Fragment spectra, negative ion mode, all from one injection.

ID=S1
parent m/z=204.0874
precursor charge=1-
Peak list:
55.018  12 C3H3O-
72.008  100 C2H2NO2-
79.956  5
85.028  5 C4H5O2-
87.044  7 C4H7O2-
100.040  6 C4H6NO2-
112.039  5 C5H6NO2- (C3H8O3 lost)
118.040  21
128.035  21 C5H6NO3- (C3H8O2 lost)
128.070  7 C6H10NO2- (C2H4O3 lost)
140.034  7 C6H6NO3- (C2H8O2 lost)
160.051  38
189.055  3
204.087  11 C8H14NO5- (precursor)
END
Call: Ion formula C8H14NO5-; adduct and structure open. Likely class: Carboxylic acids and derivatives. Confidence 0.97. Elutes at 1.3 min. Collision energy 57.

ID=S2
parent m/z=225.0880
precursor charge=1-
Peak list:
59.013  7 C2H3O2-
78.918  28
80.916  23
84.008  6 C3H2NO2-
113.071  6 C5H9N2O-
125.035  7 C5H5N2O2-
153.067  10 C7H9N2O2- (C3H4O2 lost)
165.066  25 C8H9N2O2- (C2H4O2 lost)
166.947  7
167.045  7 C7H7N2O3- (C3H6O lost)
180.859  6
181.098  37 C9H13N2O2- (CO2 lost)
225.088  100 C10H13N2O4- (precursor)
END
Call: Ion formula C10H13N2O4-; adduct and structure open. Likely class: Carboxylic acids and derivatives. Confidence 1.00. Elutes at 1.2 min. Collision energy 57.

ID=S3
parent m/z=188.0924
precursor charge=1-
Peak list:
74.023  15 C2H4NO2-
86.060  100 C4H8NO-
99.925  18
100.039  40 C4H6NO2- (C4H8O2 lost)
115.920  10
116.071  12 C5H10NO2- (C3H4O2 lost)
118.050  14 C4H8NO3- (C4H6O lost)
126.055  30 C6H8NO2- (C2H6O2 lost)
144.066  17 C6H10NO3- (C2H4O lost)
144.102  11 C7H14NO2- (CO2 lost)
170.082  21 C8H12NO3- (H2O lost)
179.792  6
188.093  62 C8H14NO4- (precursor)
END
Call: Ion C8H14NO4-, likely [M-H]- of C8H15NO4; structure open. Confidence 0.97. Elutes at 1.3 min. Collision energy 57.
Structure candidates for C8H15NO4 [M-H]-, most likely first: 2 -(Butylamido)-4-hydroxybutanoic acid, CCCC(=O)NC(CCO)C(=O)O, p=19%; 4-hydroxy-2-(2-methylpropanoylamino)butanoic acid, CC(C)C(=O)NC(CCO)C(=O)O (in silico), p=3%; other, p=78%

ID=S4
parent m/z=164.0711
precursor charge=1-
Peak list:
65.981  3
72.008  33 C2H2NO2- (C7H8 lost)
147.044  100 C9H7O2- (NH3 lost)
164.071  71 C9H10NO2- (precursor)
END
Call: Ion formula C9H10NO2-; adduct and structure open. Confidence 0.99. Elutes at 1.3 min. Collision energy 57.

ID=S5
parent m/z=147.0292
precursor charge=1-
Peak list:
57.034  16 C3H5O- (C2H2O4 lost)
59.013  25 C2H3O2- (C3H4O3 lost)
68.994  12
71.049  34
85.029  100 C4H5O2- (CH2O3 lost)
87.112  10
87.924  29
101.023  38 C4H5O3- (CH2O2 lost)
102.948  48
103.039  29 C4H7O3- (CO2 lost)
123.945  17
END
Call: Ion formula C5H7O5-; adduct and structure open. Confidence 1.00. Elutes at 1.2 min. Collision energy 57.

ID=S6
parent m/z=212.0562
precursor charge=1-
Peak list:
63.961  27
64.969  19
95.086  15
108.045  74 C6H6NO-
141.001  23
152.035  100 C7H6NO3- (C2H4O2 lost)
212.055  85 C9H10NO5- (precursor)
END
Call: Ion formula C9H10NO5-; adduct and structure open. Confidence 0.99. Elutes at 1.2 min. Collision energy 57.

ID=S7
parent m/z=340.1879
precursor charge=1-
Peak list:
116.071  22 C5H10NO2-
130.087  27 C6H12NO2-
174.788  5
209.093  6 C10H13N2O3-
223.108  12 C11H15N2O3-
340.188  100 C16H26N3O5- (precursor)
END
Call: Ion formula C16H26N3O5-; adduct and structure open. Confidence 0.96. Elutes at 1.2 min. Collision energy 57.

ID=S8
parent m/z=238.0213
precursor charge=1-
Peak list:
62.005  4
63.944  52
78.967  100 CH3S2-
114.055  10 C5H8NO2-
143.949  4
146.028  10 C5H8NO2S- (C2H4O2S lost)
156.029  4
END
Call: Ion C7H12NO4S2-, likely [M-H]- of C7H13NO4S2; structure open. Likely class: Carboxylic acids and derivatives. Confidence 0.98. Elutes at 1.1 min. Collision energy 57.
Structure candidates for C7H13NO4S2 [M-H]-, most likely first: CSSCC(NC(=O)C(C)O)C(=O)O (in silico), p=8%; CSSCC(NC(C)C(=O)O)C(=O)O (in silico), p=7%; other, p=85%

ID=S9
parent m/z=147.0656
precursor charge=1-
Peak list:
57.033  13 C3H5O- (C3H6O3 lost)
57.907  7
59.013  31 C2H3O2- (C4H8O2 lost)
68.995  11
71.049  29 C4H7O- (C2H4O3 lost)
73.028  10 C3H5O2- (C3H6O2 lost)
85.029  71 C4H5O2- (C2H6O2 lost)
87.924  21
99.883  7
101.023  38 C4H5O3- (C2H6O lost)
101.060  8 C5H9O2- (CH2O2 lost)
102.948  29
103.039  29 C4H7O3- (C2H4O lost)
111.153  6
123.946  11
147.066  100 C6H11O4- (precursor)
END
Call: Best ion formula, uncertain: C6H11O4-. Confidence 0.88. Elutes at 1.2 min. Collision energy 57.

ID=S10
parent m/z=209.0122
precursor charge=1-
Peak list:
79.956  3
80.964  100 HO3S-
209.012  26 C6H9O6S- (precursor)
END
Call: Ion C6H9O6S-, likely [M-H]- of C6H10O6S; structure open. Confidence 1.00. Elutes at 1.1 min. Collision energy 57.

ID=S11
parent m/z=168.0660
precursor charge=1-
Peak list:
72.919  9
108.045  25 C6H6NO- (C2H4O2 lost)
122.060  71 C7H8NO- (CH2O2 lost)
138.056  24 C7H8NO2- (CH2O lost)
150.055  100 C8H8NO2- (H2O lost)
166.051  30
168.067  46 C8H10NO3- (precursor)
END
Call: Neutral formula C8H11NO3 ([M-H]-); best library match pyridoxine, SMILES Cc1ncc(CO)c(CO)c1O. Belongs to Organoheterocyclic compounds / Pyridines and derivatives. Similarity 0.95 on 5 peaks. Elutes at 1.1 min. Collision energy 57.

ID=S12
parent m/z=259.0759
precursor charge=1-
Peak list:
62.988  6
71.013  11 C3H3O2-
80.964  21 HO3S-
85.064  7 C5H9O-
139.050  10 C6H7N2O2-
151.050  8 C7H7N2O2-
167.082  8 C8H11N2O2- (C2H4O2S lost)
259.076  100 C10H15N2O4S- (precursor)
END
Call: Ion C10H15N2O4S-, likely [M-H]- of C10H16N2O4S; structure open. Likely class: Carboximidic acids and derivatives. Confidence 0.93. Elutes at 1.2 min. Collision energy 57.
Structure candidates for C10H16N2O4S [M-H]-, most likely first: CSCCC1NC(=O)C(CCC(=O)O)NC1=O (in silico), p=18%; other, p=82%

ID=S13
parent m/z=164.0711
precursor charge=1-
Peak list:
51.965  7
72.008  28 C2H2NO2- (C7H8 lost)
92.050  41 C6H6N- (C3H4O2 lost)
147.044  100 C9H7O2- (NH3 lost)
164.071  69 C9H10NO2- (precursor)
END
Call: Ion formula C9H10NO2-; adduct and structure open. Likely class: Carboxylic acids and derivatives. Confidence 0.99. Elutes at 1.2 min. Collision energy 57.

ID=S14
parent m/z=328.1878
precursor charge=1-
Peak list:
70.943  4
116.071  33 C5H10NO2-
129.102  47 C6H13N2O-
155.082  5 C7H11N2O2-
173.092  5 C7H13N2O3-
227.177  5 C12H23N2O2-
328.188  100 C15H26N3O5- (precursor)
END
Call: Ion formula C15H26N3O5-; adduct and structure open. Confidence 0.94. Elutes at 1.1 min. Collision energy 57.

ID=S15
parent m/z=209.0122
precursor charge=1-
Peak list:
79.957  2
80.964  100 HO3S-
145.007  2
209.012  29 C6H9O6S- (precursor)
END
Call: Ion C6H9O6S-, likely [M-H]- of C6H10O6S; structure open. Confidence 1.00. Elutes at 1.2 min. Collision energy 57.

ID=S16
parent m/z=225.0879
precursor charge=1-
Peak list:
59.013  3 C2H3O2-
67.018  3 C4H3O-
71.013  7 C3H3O2-
97.039  2 C4H5N2O-
111.056  1
112.039  7 C5H6NO2-
113.071  8 C5H9N2O-
123.056  3 C6H7N2O-
125.035  6 C5H5N2O2-
151.051  2 C7H7N2O2- (C3H6O2 lost)
153.066  8 C7H9N2O2- (C3H4O2 lost)
165.066  21 C8H9N2O2- (C2H4O2 lost)
167.045  9 C7H7N2O3- (C3H6O lost)
179.046  2 C8H7N2O3- (C2H6O lost)
179.082  4 C9H11N2O2- (CH2O2 lost)
181.098  35 C9H13N2O2- (CO2 lost)
207.077  3 C10H11N2O3- (H2O lost)
225.088  100 C10H13N2O4- (precursor)
END
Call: Ion formula C10H13N2O4-; adduct and structure open. Likely class: Carboxylic acids and derivatives. Confidence 1.00. Elutes at 1.2 min. Collision energy 57.

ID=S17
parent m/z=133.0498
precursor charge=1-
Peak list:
57.034  19 C3H5O- (C2H4O3 lost)
71.013  18 C3H3O2- (C2H6O2 lost)
87.044  100 C4H7O2- (CH2O2 lost)
115.040  22 C5H7O3- (H2O lost)
115.920  21
133.051  32 C5H9O4- (precursor)
END
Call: Ion formula C5H9O4-; adduct and structure open. Confidence 0.91. Elutes at 1.0 min. Collision energy 57.

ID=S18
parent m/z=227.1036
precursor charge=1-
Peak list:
70.029  6 C3H4NO-
80.916  3
81.021  2
97.040  11 C4H5N2O-
98.024  5 C4H4NO2-
111.019  2
124.027  4
126.043  5
138.092  6 C8H12NO- (C2H3NO3 lost)
140.071  2
140.107  4 C8H14NO- (C2HNO3 lost)
165.103  3
166.087  3
183.113  89 C9H15N2O2- (CO2 lost)
227.104  100 C10H15N2O4- (precursor)
END
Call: Ion formula C10H15N2O4-; adduct and structure open. Likely class: Carboxylic acids and derivatives. May be an in-source fragment. Confidence 1.00. Elutes at 1.2 min. Collision energy 57.

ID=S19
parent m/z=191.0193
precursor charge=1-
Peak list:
57.034  5 C3H5O-
85.029  27 C4H5O2-
87.008  44 C3H3O3-
87.924  12
102.948  81
111.008  100 C5H3O3- (CH4O4 lost)
123.945  7
129.018  7 C5H5O4- (CH2O3 lost)
146.938  23
173.009  6 C6H5O6- (H2O lost)
191.019  23 C6H7O7- (precursor)
END
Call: Neutral formula C6H8O7 ([M-H]-); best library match Citric acid, SMILES O=C(O)CC(O)(CC(=O)O)C(=O)O. (Organic acids and derivatives / Carboxylic acids and derivatives). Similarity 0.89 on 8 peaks. Elutes at 1.1 min. Collision energy 57.

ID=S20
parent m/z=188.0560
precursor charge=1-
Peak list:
72.044  18 C3H6NO-
74.024  15 C2H4NO2-
80.964  28
86.060  46 C4H8NO-
87.007  16 C3H3O3-
99.925  42
100.039  100 C4H6NO2- (C3H4O3 lost)
107.871  11
115.920  22
126.055  70 C6H8NO2- (CH2O3 lost)
144.066  32 C6H10NO3- (CO2 lost)
159.877  16
170.082  14
END
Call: Ion C7H10NO5-, likely [M-H]- of C7H11NO5; structure open. Likely class: Carboxylic acids and derivatives. Confidence 0.98. Elutes at 1.2 min. Collision energy 57.
Structure candidates for C7H11NO5 [M-H]-, most likely first: CC(=O)C(=O)NC(C(=O)O)C(C)O (in silico), p=15%; 2-keto-6 amino-pimelic acid, NC(CCCC(=O)C(=O)O)C(=O)O, p=4%; CC(O)C(=O)C(=O)NC(C)C(=O)O (in silico), p=4%; other, p=77%

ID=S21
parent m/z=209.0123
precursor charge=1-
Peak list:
78.918  2
79.957  3
80.916  10
80.964  100 HO3S-
209.012  28 C6H9O6S- (precursor)
END
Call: Ion C6H9O6S-, likely [M-H]- of C6H10O6S; structure open. Confidence 0.98. Elutes at 1.2 min. Collision energy 57.
Structure candidates for C6H10O6S [M-H]-, most likely first: CCOC(=O)C(=O)CCS(=O)(=O)O (in silico), p=8%; 1-methoxy-1,4-dioxopentane-3-sulfonic acid, COC(=O)CC(C(C)=O)S(=O)(=O)O, p=3%; other, p=89%

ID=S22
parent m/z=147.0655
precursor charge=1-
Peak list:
57.034  10 C3H5O- (C3H6O3 lost)
59.013  12 C2H3O2- (C4H8O2 lost)
71.049  32 C4H7O- (C2H4O3 lost)
73.029  9 C3H5O2- (C3H6O2 lost)
76.091  4
85.029  79 C4H5O2- (C2H6O2 lost)
87.924  7
101.023  36 C4H5O3- (C2H6O lost)
101.060  9 C5H9O2- (CH2O2 lost)
102.948  14
103.039  25 C4H7O3- (C2H4O lost)
113.154  5
123.946  8
147.066  100 C6H11O4- (precursor)
END
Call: Best ion formula, uncertain: C6H11O4-. Confidence 0.88. Elutes at 1.1 min. Collision energy 57.

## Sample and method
Acquired on: Thermo Q Exactive HF hybrid Orbitrap
Sample metadata: run type: pooled QC; material: Media; sample source: bacterial growth media; factor: Pool; chromatography: HILIC; ACQUITY UPLC BEH Amide (150 x 2.1mm,1.7um)
Dataset: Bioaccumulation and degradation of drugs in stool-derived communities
